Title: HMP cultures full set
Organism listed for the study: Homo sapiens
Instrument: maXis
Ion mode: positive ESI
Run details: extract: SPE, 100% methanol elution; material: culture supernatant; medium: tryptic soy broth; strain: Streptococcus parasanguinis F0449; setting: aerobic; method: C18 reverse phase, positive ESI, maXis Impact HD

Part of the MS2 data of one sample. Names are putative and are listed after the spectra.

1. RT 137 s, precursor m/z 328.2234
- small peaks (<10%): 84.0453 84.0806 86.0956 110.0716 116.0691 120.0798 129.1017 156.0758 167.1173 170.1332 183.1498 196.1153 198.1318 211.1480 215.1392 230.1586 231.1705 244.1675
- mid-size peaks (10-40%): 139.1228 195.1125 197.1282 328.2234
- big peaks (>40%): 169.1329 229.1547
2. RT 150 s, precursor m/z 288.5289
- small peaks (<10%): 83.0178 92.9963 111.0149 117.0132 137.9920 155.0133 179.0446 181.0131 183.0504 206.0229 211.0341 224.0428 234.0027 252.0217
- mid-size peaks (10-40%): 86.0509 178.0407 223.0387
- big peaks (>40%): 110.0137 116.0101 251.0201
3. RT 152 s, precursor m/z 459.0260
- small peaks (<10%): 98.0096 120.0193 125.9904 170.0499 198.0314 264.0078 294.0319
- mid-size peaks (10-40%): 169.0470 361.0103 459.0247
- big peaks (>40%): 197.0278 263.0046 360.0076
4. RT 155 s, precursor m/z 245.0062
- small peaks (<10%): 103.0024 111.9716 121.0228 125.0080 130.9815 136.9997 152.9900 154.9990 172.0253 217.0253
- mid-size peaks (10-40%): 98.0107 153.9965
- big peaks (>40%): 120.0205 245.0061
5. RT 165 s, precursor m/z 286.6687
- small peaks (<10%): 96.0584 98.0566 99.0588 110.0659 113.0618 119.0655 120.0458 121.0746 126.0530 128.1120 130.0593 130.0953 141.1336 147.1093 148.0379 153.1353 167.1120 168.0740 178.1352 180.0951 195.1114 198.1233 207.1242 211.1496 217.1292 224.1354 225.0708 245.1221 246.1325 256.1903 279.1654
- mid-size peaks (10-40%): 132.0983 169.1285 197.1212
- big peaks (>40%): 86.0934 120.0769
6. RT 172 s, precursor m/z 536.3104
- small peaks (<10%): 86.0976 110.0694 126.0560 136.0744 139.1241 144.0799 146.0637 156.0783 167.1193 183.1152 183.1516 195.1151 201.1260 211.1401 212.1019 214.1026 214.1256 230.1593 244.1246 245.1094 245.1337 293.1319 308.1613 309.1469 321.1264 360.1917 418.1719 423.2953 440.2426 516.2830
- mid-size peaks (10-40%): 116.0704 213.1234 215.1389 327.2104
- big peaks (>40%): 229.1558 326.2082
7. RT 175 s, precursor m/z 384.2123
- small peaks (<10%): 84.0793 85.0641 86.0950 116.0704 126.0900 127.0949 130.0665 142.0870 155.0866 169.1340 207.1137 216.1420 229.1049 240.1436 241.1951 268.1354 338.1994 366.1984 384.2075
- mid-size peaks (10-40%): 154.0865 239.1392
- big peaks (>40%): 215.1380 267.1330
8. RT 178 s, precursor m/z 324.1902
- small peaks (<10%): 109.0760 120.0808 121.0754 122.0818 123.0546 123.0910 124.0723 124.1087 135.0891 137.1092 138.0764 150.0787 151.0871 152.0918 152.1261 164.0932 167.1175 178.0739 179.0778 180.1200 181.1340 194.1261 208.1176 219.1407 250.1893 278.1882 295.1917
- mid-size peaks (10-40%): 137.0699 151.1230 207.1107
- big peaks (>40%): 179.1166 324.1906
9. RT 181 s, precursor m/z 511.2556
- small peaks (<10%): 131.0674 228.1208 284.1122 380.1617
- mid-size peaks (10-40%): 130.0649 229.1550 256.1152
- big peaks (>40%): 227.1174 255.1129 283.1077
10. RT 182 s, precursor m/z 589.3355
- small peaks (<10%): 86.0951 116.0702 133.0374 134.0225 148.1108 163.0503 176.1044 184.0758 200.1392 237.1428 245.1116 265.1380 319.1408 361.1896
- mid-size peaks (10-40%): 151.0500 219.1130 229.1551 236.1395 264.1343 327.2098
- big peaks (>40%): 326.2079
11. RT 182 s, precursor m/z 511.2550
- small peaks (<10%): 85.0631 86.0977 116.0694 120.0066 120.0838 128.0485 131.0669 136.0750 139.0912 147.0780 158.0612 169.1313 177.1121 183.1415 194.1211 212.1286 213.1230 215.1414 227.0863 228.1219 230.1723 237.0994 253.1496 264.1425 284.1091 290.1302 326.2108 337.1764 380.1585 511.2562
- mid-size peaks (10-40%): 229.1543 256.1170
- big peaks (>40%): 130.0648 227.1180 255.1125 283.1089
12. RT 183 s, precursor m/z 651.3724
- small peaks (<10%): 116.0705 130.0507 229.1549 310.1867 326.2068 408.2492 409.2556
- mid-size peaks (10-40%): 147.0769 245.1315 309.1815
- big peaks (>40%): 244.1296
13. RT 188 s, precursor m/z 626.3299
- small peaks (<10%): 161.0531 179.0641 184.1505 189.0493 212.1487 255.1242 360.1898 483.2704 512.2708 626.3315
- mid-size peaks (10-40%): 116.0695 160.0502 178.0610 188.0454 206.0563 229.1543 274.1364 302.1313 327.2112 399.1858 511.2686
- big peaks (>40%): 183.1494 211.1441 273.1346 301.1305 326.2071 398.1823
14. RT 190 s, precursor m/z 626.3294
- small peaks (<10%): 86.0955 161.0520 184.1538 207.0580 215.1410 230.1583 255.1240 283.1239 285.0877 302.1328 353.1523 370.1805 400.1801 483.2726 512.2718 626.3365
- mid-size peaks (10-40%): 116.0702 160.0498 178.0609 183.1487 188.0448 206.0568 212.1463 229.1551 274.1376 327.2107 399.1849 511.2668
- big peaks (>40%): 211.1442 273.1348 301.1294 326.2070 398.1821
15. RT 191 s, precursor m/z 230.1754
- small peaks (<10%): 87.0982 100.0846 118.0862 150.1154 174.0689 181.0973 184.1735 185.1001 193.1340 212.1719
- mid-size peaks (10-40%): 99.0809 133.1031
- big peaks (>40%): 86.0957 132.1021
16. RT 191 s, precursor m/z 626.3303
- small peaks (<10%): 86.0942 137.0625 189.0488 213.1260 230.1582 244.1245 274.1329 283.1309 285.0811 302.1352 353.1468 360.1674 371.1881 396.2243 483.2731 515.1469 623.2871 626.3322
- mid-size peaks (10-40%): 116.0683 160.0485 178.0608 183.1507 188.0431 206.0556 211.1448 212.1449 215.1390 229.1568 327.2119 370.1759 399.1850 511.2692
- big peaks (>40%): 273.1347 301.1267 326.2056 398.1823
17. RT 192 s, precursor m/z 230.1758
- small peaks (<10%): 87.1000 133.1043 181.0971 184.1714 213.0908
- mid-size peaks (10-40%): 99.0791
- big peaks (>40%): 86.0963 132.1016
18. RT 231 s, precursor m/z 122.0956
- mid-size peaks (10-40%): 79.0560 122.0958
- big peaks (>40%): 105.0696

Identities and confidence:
1 (328.2234): Likely formula C16H29N3O4 ([M+H]+, ion C16H30N3O4+).
Ranked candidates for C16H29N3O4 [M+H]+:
- 9% Diprotin B, CC(C)CC(NC(=O)C1CCCN1C(=O)C(N)C(C)C)C(=O)O
- 4% CCC(C)C(NC(=O)C1CCCN1C(=O)C(N)C(C)C)C(=O)O
- 87% not listed
Fragment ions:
- 328.2234 C16H30N3O4+ (precursor)
- 231.1705 C11H23N2O3+ loss of C5H7NO
- 229.1547 C11H21N2O3+ loss of C5H9NO
- 197.1282 C10H17N2O2+
- 195.1125 C10H15N2O2+
- 169.1329 C9H17N2O+
- 167.1173 C9H15N2O+
- 139.1228 C8H15N2+
- 129.1017 C6H13N2O+
- 120.0798 C8H10N+
- 86.0956 C5H12N+
- 84.0806 C5H10N+
2 (288.5289): Unassigned.
3 (459.0260): Unassigned.
4 (245.0062): No confident match or formula.
5 (286.6687): Unassigned.
6 (536.3104): Composition C26H42N5O7+; not identified further.
Fragment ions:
- 423.2953 C22H39N4O4+
- 245.1094 C5H17N4O7+
- 244.1246 C5H18N5O6+
- 229.1558 C14H19N3+•
- 215.1389 C10H19N2O3+
- 213.1234 C10H17N2O3+
- 212.1019 C9H14N3O3+
- 195.1151 C15H15+
- 183.1152 C14H15+
- 136.0744 C8H10NO+
- 116.0704 C5H10NO2+
7 (384.2123): Likely formula C18H29N3O6 ([M+H]+, ion C18H30N3O6+).
Fragment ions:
- 384.2075 C18H30N3O6+ (precursor)
- 267.1330 C13H19N2O4+
- 239.1392 C12H19N2O3+
- 215.1380 C10H19N2O3+
- 154.0865 C8H12NO2+
- 126.0900 C7H12NO+
- 116.0704 C5H10NO2+
- 85.0641 C5H9O+
8 (324.1902): Likely formula C16H25N3O4 ([M+H]+, ion C16H26N3O4+). Likely class: Carboxylic acids and derivatives.
Fragment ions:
- 324.1906 C16H26N3O4+ (precursor)
- 207.1107 C11H15N2O2+
- 179.1166 C10H15N2O+
- 178.0739 C9H10N2O2+•
- 167.1175 C9H15N2O+
- 152.0918 C5H14NO4+
- 151.1230 C9H15N2+
- 150.0787 C8H10N2O+•
- 138.0764 C4H12NO4+
- 137.0699 C7H9N2O+
- 123.0910 C7H11N2+
- 121.0754 C7H9N2+
- 109.0760 C6H9N2+
9 (511.2556): Likely formula C27H34N4O6 ([M+H]+, ion C27H35N4O6+).
Fragment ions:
- 380.1617 C26H22NO2+
- 283.1077 C16H15N2O3+
- 255.1129 C15H15N2O2+
- 229.1550 C11H21N2O3+
- 227.1174 C14H15N2O+
- 130.0649 C9H8N+
10 (589.3355): Likely formula C29H44N6O7 ([M+H]+, ion C29H45N6O7+).
Fragment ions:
- 229.1551 C11H21N2O3+
- 219.1130 C12H15N2O2+
- 184.0758 C12H10NO+
- 163.0503 C8H7N2O2+
- 151.0500 C7H7N2O2+
- 134.0225 C7H4NO2+
- 86.0951 C5H12N+
11 (511.2550): Likely formula C27H34N4O6 ([M+H]+, ion C27H35N4O6+).
Fragment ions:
- 511.2562 C27H35N4O6+ (precursor)
- 380.1585 C21H22N3O4+
- 326.2108 C21H28NO2+
- 255.1125 C15H15N2O2+
- 229.1543 C11H21N2O3+
- 227.1180 C14H15N2O+
- 213.1230 C10H17N2O3+
- 130.0648 C9H8N+
- 116.0694 C5H10NO2+
12 (651.3724): Likely formula C31H50N6O9 ([M+H]+, ion C31H51N6O9+).
13 (626.3299): Likely formula C31H43N7O7 ([M+H]+, ion C31H44N7O7+). Likely class: Carboxylic acids and derivatives.
Fragment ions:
- 626.3315 C31H44N7O7+ (precursor)
- 229.1543 C11H21N2O3+
- 211.1441 C11H19N2O2+
- 188.0454 C9H6N3O2+
- 183.1494 C10H19N2O+
- 178.0610 C8H8N3O2+
- 160.0502 C8H6N3O+
- 116.0695 C5H10NO2+
14 (626.3294): Likely formula C31H43N7O7 ([M+H]+, ion C31H44N7O7+).
Fragment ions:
- 229.1551 C11H21N2O3+
- 211.1442 C11H19N2O2+
- 188.0448 C9H6N3O2+
- 183.1487 C10H19N2O+
- 178.0609 C8H8N3O2+
- 160.0498 C8H6N3O+
- 116.0702 C5H10NO2+
15 (230.1754): Likely formula C12H23NO3 ([M+H]+, ion C12H24NO3+). Likely class: Carboxylic acids and derivatives.
Fragment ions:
- 132.1021 C6H14NO2+ loss of C6H10O
- 118.0862 C5H12NO2+
- 99.0809 C6H11O+
- 86.0957 C5H12N+
16 (626.3303): Likely formula C31H43N7O7 ([M+H]+, ion C31H44N7O7+).
Fragment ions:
- 626.3322 C31H44N7O7+ (precursor)
- 285.0811 C10H13N4O6+
- 283.1309 C18H19O3+
- 244.1245 C5H18N5O6+
- 229.1568 C16H21O+
- 215.1390 C10H19N2O3+
- 213.1260 C15H17O+
- 206.0556 C9H8N3O3+
- 178.0608 C8H8N3O2+
- 160.0485 C6H4N6+•
17 (230.1758): Likely formula C12H23NO3 ([M+H]+, ion C12H24NO3+).
Fragment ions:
- 132.1016 C6H14NO2+ loss of C6H10O
- 99.0791 C6H11O+
- 86.0963 C5H12N+
18 (122.0956): Composition C8H12N+; not identified further.
Fragment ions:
- 122.0958 C8H12N+ (precursor)
- 105.0696 C8H9+ loss of NH3
